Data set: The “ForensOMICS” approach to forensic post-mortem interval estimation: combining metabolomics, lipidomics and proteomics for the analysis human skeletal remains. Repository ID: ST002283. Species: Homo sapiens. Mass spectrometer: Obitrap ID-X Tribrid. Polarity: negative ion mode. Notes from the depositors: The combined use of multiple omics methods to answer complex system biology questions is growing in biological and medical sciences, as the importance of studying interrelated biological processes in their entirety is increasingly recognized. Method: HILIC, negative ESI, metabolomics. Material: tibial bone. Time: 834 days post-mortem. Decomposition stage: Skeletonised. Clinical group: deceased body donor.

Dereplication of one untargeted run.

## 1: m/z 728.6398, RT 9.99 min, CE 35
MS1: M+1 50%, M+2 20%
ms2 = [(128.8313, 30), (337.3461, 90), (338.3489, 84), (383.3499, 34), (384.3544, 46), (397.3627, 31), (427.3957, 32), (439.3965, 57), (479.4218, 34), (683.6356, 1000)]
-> Ion formula C43H86NO7-; adduct and structure open. Another ion of the same compound would help confirm this.
Peaks:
  337.3461 C23H45O-

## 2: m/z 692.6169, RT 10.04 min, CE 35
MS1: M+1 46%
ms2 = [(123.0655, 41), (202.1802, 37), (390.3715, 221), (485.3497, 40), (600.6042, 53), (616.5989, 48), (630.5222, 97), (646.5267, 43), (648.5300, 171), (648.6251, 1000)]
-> Ion formula C43H82NO5-; adduct and structure open. Class: Sphingolipids.
Peaks:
  123.0655 C4H11O4-
  390.3715 C26H48NO-
  600.6042 C41H78NO- (loss of C2H4O4)
  616.5989 C41H78NO2- (loss of C2H4O3)
  648.6251 C42H82NO3- (loss of CO2)

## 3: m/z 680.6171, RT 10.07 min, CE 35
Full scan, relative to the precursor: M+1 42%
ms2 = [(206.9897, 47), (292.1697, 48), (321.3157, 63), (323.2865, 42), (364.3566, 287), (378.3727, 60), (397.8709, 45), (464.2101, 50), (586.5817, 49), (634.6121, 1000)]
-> Ion formula C42H82NO5-; adduct and structure open. Class: Sphingolipids.
Peaks:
  321.3157 C22H41O-
  364.3566 C24H46NO-
  378.3727 C25H48NO-
  634.6121 C41H80NO3- (loss of CH2O2)

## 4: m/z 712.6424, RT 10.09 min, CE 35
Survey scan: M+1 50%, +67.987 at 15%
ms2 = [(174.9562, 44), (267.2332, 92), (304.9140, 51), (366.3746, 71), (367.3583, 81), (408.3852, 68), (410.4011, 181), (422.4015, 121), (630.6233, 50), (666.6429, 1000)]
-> C43H86NO6-; most likely C42H85NO4 as [M+HCOO]-. No structure assigned. Class: Sphingolipids.
Peaks:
  267.2332 C17H31O2-
  366.3746 C24H48NO-
  367.3583 C24H47O2-
  408.3852 C26H50NO2-
  410.4011 C26H52NO2-
  422.4015 C27H52NO2-
  666.6429 C42H84NO4- (loss of CH2O2)

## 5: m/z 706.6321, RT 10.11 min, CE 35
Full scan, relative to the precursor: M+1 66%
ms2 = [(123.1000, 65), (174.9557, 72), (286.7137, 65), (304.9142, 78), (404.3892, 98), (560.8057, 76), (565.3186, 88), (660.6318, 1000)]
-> C44H84NO5-; most likely C43H83NO3 as [M+HCOO]-. No structure assigned.
Peaks:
  404.3892 C27H50NO-
  660.6318 C43H82NO3- (loss of CH2O2)

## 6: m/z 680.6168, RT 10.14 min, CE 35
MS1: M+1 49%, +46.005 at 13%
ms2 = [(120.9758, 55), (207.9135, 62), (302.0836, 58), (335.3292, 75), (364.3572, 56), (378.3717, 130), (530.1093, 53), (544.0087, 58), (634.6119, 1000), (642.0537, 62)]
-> Ion formula C42H82NO5-; adduct and structure open. Class: Sphingolipids.
Peaks:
  335.3292 C23H43O-
  364.3572 C24H46NO-
  378.3717 C25H48NO-
  634.6119 C41H80NO3- (loss of CH2O2)

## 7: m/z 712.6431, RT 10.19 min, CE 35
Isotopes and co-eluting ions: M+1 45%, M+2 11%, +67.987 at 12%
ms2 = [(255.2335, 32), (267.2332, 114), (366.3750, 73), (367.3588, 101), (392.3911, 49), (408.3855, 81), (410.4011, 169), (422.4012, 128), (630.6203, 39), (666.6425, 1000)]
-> C43H86NO6-; most likely C42H85NO4 as [M+HCOO]-. No structure assigned. Class: Sphingolipids.
Peaks:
  267.2332 C17H31O2-
  366.3750 C24H48NO-
  367.3588 C24H47O2-
  392.3911 C26H50NO-
  408.3855 C26H50NO2-
  410.4011 C26H52NO2-
  422.4012 C27H52NO2-
  666.6425 C42H84NO4- (loss of CH2O2)

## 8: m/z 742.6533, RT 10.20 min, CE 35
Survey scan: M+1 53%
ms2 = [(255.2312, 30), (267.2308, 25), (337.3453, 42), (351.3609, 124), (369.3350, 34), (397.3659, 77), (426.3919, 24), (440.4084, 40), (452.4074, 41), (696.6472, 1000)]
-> Ion formula C44H88NO7-; adduct and structure open. Class: Sphingolipids.
Peaks:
  337.3453 C23H45O-
  351.3609 C24H47O-
  397.3659 C25H49O3-
  440.4084 C27H54NO3-
  452.4074 C28H54NO3-
  696.6472 C43H86NO5- (loss of CH2O2)

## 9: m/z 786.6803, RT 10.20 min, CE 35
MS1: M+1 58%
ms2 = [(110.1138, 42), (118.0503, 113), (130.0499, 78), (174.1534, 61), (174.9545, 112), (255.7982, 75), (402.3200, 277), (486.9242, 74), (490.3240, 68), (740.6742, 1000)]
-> Ion formula C46H92NO8-; adduct and structure open. Class: Sphingolipids.
Peaks:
  118.0503 C4H8NO3-
  130.0499 C5H8NO3-
  402.3200 C22H44NO5-
  740.6742 C45H90NO6- (loss of CH2O2)

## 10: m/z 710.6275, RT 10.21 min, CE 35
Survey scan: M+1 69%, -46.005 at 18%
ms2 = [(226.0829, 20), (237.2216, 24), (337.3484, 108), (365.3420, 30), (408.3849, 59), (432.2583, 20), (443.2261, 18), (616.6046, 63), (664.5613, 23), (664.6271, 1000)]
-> Ion formula C43H84NO6-; adduct and structure open.
Peaks:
  337.3484 C23H45O-
  408.3849 C26H50NO2-
  616.6046 C41H78NO2- (loss of C2H6O4)
  664.6271 C42H82NO4- (loss of CH2O2)

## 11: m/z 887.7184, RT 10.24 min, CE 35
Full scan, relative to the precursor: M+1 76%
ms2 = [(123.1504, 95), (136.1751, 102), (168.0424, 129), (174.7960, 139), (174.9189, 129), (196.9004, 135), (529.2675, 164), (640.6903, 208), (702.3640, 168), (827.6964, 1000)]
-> [M+HCOO]- of SM 44:1;O2, C49H99N2O6P (rule-based lipid annotation). Sum composition; the individual chains are not resolved.
Peaks:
  168.0424 C4H11NO4P-
  827.6964 C48H96N2O6P- (loss of C2H4O2)

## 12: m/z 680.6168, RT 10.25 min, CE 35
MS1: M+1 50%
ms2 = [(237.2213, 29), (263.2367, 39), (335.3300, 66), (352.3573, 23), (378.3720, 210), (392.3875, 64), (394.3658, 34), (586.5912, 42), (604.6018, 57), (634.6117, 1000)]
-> Ion formula C42H82NO5-; adduct and structure open. Class: Sphingolipids.
Peaks:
  335.3300 C23H43O-
  378.3720 C25H48NO-
  392.3875 C26H50NO-
  586.5912 C40H76NO- (loss of C2H6O4)
  604.6018 C40H78NO2- (loss of C2H4O3)
  634.6117 C41H80NO3- (loss of CH2O2)

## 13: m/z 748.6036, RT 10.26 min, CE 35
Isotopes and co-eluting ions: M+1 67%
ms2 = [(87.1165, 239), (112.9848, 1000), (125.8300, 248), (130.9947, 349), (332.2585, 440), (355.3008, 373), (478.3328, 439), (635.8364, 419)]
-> Ion formula C43H83NNaO7-; adduct and structure open. Another ion of the same compound would help confirm this.
Peaks:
  87.1165 C6H15-
  112.9848 C2H2NaO4-
  130.9947 C2H4NaO5-
  355.3008 C25H39O-

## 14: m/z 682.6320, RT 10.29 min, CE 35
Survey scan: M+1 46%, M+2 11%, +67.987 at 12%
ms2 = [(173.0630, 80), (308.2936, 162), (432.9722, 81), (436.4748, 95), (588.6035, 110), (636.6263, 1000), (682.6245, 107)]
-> Ion formula C42H84NO5-; adduct and structure open. Class: Sphingolipids.
Peaks:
  308.2936 C20H38NO-
  588.6035 C40H78NO- (loss of C2H6O4)
  636.6263 C41H82NO3- (loss of CH2O2)

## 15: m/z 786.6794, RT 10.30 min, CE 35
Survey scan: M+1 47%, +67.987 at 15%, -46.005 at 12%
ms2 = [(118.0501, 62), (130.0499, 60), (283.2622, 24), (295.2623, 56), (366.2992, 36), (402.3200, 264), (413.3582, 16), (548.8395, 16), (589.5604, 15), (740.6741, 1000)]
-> Ion formula C46H92NO8-; adduct and structure open. Class: Sphingolipids.
Peaks:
  118.0501 C4H8NO3-
  130.0499 C5H8NO3-
  295.2623 C19H35O2-
  402.3200 C22H44NO5-
  740.6741 C45H90NO6- (loss of CH2O2)

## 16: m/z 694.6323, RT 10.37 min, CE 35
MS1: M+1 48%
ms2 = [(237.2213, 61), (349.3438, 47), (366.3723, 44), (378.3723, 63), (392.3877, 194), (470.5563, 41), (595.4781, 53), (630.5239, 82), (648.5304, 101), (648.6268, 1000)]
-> Ion formula C43H84NO5-; adduct and structure open.
Peaks:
  237.2213 C16H29O-
  349.3438 C24H45O-
  366.3723 C24H48NO-
  378.3723 C25H48NO-
  392.3877 C26H50NO-
  648.6268 C42H82NO3- (loss of CH2O2)

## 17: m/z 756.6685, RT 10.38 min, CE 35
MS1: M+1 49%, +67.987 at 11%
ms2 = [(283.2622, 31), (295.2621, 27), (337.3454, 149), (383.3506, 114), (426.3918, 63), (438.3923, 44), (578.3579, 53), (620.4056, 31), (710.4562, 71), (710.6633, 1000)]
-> Ion formula C45H90NO7-; adduct and structure open. Class: Sphingolipids.
Peaks:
  337.3454 C23H45O-
  383.3506 C24H47O3-
  426.3918 C26H52NO3-
  438.3923 C27H52NO3-
  710.6633 C44H88NO5- (loss of CH2O2)

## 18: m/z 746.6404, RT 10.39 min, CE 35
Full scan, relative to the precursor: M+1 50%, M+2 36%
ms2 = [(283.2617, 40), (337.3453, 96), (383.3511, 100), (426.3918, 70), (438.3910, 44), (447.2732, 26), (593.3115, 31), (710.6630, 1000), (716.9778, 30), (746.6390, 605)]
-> [M+Cl]- of Cer 44:0;O4, C44H89NO5.
Peaks:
  337.3453 C23H45O-
  383.3511 C24H47O3-
  426.3918 C26H52NO3-
  710.6630 C44H88NO5- (loss of HCl)
  746.6390 precursor

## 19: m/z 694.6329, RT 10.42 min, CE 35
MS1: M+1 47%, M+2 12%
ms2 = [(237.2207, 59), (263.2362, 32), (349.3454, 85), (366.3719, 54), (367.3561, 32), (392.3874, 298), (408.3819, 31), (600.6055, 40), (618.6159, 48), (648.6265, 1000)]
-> Ion formula C43H84NO5-; adduct and structure open.
Peaks:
  237.2207 C16H29O-
  349.3454 C24H45O-
  366.3719 C24H48NO-
  392.3874 C26H50NO-
  600.6055 C41H78NO- (loss of C2H6O4)
  618.6159 C41H80NO2- (loss of C2H4O3)
  648.6265 C42H82NO3- (loss of CH2O2)

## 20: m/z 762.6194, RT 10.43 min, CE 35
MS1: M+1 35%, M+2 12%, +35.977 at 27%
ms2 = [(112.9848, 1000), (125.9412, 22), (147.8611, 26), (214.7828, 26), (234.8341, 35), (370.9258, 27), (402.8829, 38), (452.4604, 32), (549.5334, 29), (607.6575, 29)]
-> Ion formula C44H85NNaO7-; adduct and structure open. Another ion of the same compound would help confirm this.
Peaks:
  112.9848 C2H2NaO4-

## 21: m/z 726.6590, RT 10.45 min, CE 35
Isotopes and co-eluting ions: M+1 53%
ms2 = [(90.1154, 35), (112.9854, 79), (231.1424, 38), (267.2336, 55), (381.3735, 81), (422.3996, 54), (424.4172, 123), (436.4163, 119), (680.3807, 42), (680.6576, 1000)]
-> C44H88NO6-; most likely C43H87NO4 as [M+HCOO]-. No structure assigned.
Peaks:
  267.2336 C17H31O2-
  381.3735 C25H49O2-
  422.3996 C27H52NO2-
  424.4172 C27H54NO2-
  436.4163 C28H54NO2-
  680.6576 C43H86NO4- (loss of CH2O2)

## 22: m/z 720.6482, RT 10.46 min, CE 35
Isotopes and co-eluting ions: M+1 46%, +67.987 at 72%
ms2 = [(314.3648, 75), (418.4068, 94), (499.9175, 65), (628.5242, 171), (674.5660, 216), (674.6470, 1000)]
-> [M+HCOO]- of Cer 44:2;O2, C44H85NO3.
Peaks:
  418.4068 C28H52NO-
  674.6470 C44H84NO3- (loss of CH2O2)

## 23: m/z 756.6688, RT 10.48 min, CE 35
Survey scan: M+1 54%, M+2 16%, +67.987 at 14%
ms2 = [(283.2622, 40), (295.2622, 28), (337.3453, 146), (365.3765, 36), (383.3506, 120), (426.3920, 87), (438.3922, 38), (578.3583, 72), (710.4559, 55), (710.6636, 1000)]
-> Ion formula C45H90NO7-; adduct and structure open.
Peaks:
  337.3453 C23H45O-
  383.3506 C24H47O3-
  426.3920 C26H52NO3-
  710.6636 C44H88NO5- (loss of CH2O2)

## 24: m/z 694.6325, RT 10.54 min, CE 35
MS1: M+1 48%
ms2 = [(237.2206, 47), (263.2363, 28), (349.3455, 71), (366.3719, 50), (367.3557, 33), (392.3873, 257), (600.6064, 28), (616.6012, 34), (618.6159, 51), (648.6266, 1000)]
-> Ion formula C43H84NO5-; adduct and structure open. Class: Sphingolipids.
Peaks:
  237.2206 C16H29O-
  349.3455 C24H45O-
  366.3719 C24H48NO-
  392.3873 C26H50NO-
  618.6159 C41H80NO2- (loss of C2H4O3)
  648.6266 C42H82NO3- (loss of CH2O2)

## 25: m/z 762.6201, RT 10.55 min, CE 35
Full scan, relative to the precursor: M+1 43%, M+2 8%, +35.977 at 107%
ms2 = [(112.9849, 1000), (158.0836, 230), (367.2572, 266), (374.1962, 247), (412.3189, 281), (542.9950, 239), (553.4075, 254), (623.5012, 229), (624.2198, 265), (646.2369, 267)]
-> Ion formula C44H85NNaO7-; adduct and structure open. Another ion of the same compound would help confirm this.
Peaks:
  112.9849 C2H2NaO4-

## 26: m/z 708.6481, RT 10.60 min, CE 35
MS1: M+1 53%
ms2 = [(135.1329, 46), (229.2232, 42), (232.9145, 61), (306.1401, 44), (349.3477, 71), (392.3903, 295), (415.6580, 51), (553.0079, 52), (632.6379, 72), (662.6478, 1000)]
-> C44H86NO5-; most likely C43H85NO3 as [M+HCOO]-. No structure assigned. Class: Sphingolipids.
Peaks:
  349.3477 C24H45O-
  392.3903 C26H50NO-
  632.6379 C42H82NO2- (loss of C2H4O3)
  662.6478 C43H84NO3- (loss of CH2O2)

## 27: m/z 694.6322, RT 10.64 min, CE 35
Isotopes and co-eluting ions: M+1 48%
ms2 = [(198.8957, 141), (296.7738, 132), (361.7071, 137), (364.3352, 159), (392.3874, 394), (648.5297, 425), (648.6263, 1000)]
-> Ion formula C43H84NO5-; adduct and structure open. Class: Sphingolipids.
Peaks:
  392.3874 C26H50NO-
  648.6263 C42H82NO3- (loss of CH2O2)

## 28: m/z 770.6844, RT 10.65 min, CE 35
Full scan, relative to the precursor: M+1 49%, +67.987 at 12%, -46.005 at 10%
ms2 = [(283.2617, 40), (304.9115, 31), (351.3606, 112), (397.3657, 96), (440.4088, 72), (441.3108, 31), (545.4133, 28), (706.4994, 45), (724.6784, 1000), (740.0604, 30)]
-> Ion formula C46H92NO7-; adduct and structure open. Class: Sphingolipids.
Peaks:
  283.2617 C18H35O2-
  351.3606 C24H47O-
  397.3657 C25H49O3-
  440.4088 C27H54NO3-
  724.6784 C45H90NO5- (loss of CH2O2)

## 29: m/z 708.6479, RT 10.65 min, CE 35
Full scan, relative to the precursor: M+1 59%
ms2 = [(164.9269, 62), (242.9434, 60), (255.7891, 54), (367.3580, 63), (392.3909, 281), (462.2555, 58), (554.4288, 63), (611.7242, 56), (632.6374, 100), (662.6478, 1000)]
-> C44H86NO5-; most likely C43H85NO3 as [M+HCOO]-. No structure assigned. Class: Sphingolipids.
Peaks:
  367.3580 C24H47O2-
  392.3909 C26H50NO-
  632.6374 C42H82NO2- (loss of C2H4O3)
  662.6478 C43H84NO3- (loss of CH2O2)

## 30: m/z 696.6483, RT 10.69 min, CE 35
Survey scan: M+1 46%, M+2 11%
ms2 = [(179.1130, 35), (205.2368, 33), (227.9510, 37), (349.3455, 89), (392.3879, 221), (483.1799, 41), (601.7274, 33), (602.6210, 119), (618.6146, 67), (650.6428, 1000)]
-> Ion formula C43H86NO5-; adduct and structure open. Class: Sphingolipids.
Peaks:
  349.3455 C24H45O-
  392.3879 C26H50NO-
  602.6210 C41H80NO- (loss of C2H6O4)
  618.6146 C41H80NO2- (loss of C2H6O3)
  650.6428 C42H84NO3- (loss of CH2O2)

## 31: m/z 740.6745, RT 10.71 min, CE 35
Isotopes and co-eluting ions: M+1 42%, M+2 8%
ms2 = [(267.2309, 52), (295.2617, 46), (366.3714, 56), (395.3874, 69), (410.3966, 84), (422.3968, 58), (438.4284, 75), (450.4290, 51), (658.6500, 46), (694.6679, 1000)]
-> Ion formula C45H90NO6-; adduct and structure open. Class: Sphingolipids.
Peaks:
  267.2309 C17H31O2-
  295.2617 C19H35O2-
  366.3714 C24H48NO-
  395.3874 C26H51O2-
  410.3966 C26H52NO2-
  422.3968 C27H52NO2-
  438.4284 C28H56NO2-
  450.4290 C29H56NO2-
  658.6500 C44H84NO2- (loss of CH6O4)
  694.6679 C44H88NO4- (loss of CH2O2)

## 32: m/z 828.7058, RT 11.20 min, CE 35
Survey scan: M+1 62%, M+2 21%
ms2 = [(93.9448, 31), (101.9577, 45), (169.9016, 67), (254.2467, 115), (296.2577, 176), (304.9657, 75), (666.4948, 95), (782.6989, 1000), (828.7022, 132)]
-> Ion formula C52H94NO6-; adduct and structure open.
Peaks:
  254.2467 C16H32NO-
  296.2577 C18H34NO2-
  782.6989 C51H92NO4- (loss of CH2O2)
  828.7022 precursor
